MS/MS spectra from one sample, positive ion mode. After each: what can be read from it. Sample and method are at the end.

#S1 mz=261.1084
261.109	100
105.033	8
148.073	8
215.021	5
Likely formula C13H18O4 ([M+Na]+, ion C13H18NaO4+). Class: Benzene and substituted derivatives. Another ion of the same compound would help confirm this. Estimated probability 0.93. RT = 285 s

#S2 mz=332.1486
149.059	100	C9H9O2+
149.026	14
150.064	13
149.008	9
215.019	8
114.926	7
133.091	7
153.083	6
197.017	6
262.973	6
85.099	6
151.100	4
196.992	4
281.054	3
Ion formula C18H22NO5+; adduct and structure open. Estimated probability 0.96. RT = 302 s

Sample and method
Instrument: maXis
Sample: run type: blank; method: reverse phase C18, positive ESI, maXis II
Study: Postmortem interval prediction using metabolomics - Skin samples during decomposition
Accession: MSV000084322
